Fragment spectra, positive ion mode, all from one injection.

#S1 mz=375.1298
115.039 6 C5H7O3+
172.087 16 C10H10N3+
173.090 4
175.083 4 C5H11N4O3+
198.065 12 C11H8N3O+
200.085 7
201.087 5 C8H13N2O4+
212.083 5 C12H10N3O+
214.099 9 C12H12N3O+
216.077 17 C11H10N3O2+
217.084 9 C8H13N2O5+
218.092 5 C11H12N3O2+
243.088 100 C12H11N4O2+
244.095 14 C9H14N3O5+
260.104 7 C13H14N3O3+
275.091 4
285.098 43 C14H13N4O3+ (loss of C3H6O3)
296.100 5
339.107 13 C17H15N4O4+ (loss of 2 H2O)
357.116 28
358.118 4
375.131 17 C17H19N4O6+ (precursor)
Which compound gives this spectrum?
Likely formula C17H18N4O6 ([M+H]+, ion C17H19N4O6+). Likely class: Pteridines and derivatives. Estimated probability 0.93. Elutes at 3.1 min.
Possible structures for C17H18N4O6 [M+H]+ (probability): Cc1cc2nc3c(=O)[nH]c(=O)nc-3n(CC(O)C(O)C(=O)CO)c2cc1C (0.27); Cc1cc2nc3c(=O)[nH]c(=O)nc-3n(CC3OC(O)C(O)C3O)c2cc1C (0.06); not listed (0.67)

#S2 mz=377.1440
157.078 17 C10H9N2+
175.086 33 C10H11N2O+
183.093 32 C12H11N2+
186.102 20 C11H12N3+
212.089 13 C5H14N3O6+
214.099 12 C12H12N3O+
228.090 13
229.098 100 C13H13N2O2+
239.083 14 C14H11N2O2+
244.096 15 C14H14NO3+
257.101 42
260.077 69
261.078 14
273.109 26 C11H17N2O6+
282.086 24
299.092 19
300.095 63 C15H14N3O4+ (loss of C2H7NO2)
300.133 14
301.103 34
317.114 39 C16H17N2O5+ (loss of CH4N2O)
360.118 83 C17H18N3O6+ (loss of NH3)
361.122 24
Best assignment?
The ion is C17H21N4O6+. Estimated probability 0.99. Elutes at 3.5 min.
Possible structures for C17H20N4O6 [M+H]+ (probability): Riboflavin, Cc1cc2nc3c(=O)[nH]c(=O)nc-3n(CC(O)C(O)C(O)CO)c2cc1C (0.35); not listed (0.65)

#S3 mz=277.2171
80.070 17
81.069 19 C6H9+
91.055 75 C7H7+
93.070 100 C7H9+
95.085 36 C7H11+
105.071 54 C8H9+
107.086 62 C8H11+
109.102 34 C8H13+
119.085 40 C9H11+
121.100 61 C9H13+
128.064 29
131.085 30 C10H11+
132.088 18
133.103 25 C10H13+
135.116 44 C10H15+
145.104 29
147.116 41 C11H15+
161.132 29 C12H17+
163.113 29 C11H15O+
163.148 18 C12H19+
259.206 21 C18H27O+ (loss of H2O)
277.215 26 C18H29O2+ (precursor)
Identity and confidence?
The ion is C18H29O2+. Estimated probability 1.00. Elutes at 6.8 min.

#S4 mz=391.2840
90.988 6
95.089 8
121.027 7 C7H5O2+
123.078 6
126.089 7
128.038 6
133.988 7
135.002 6
149.023 100 C8H5O3+
150.024 15
158.966 6
174.985 6
184.887 21
205.912 5
216.870 6
305.287 6 C21H37O+ (loss of C3H2O3)
325.036 6
346.276 6
362.259 6
389.258 7
389.304 6
389.339 10
What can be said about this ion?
The ion is C24H39O4+. Likely class: Benzene and substituted derivatives. Estimated probability 0.96. Elutes at 9.5 min.

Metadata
Species: Homo sapiens
MS platform: maXis
Material: breast milk
Method: RPLC positive mode, maXis impact HD
Study: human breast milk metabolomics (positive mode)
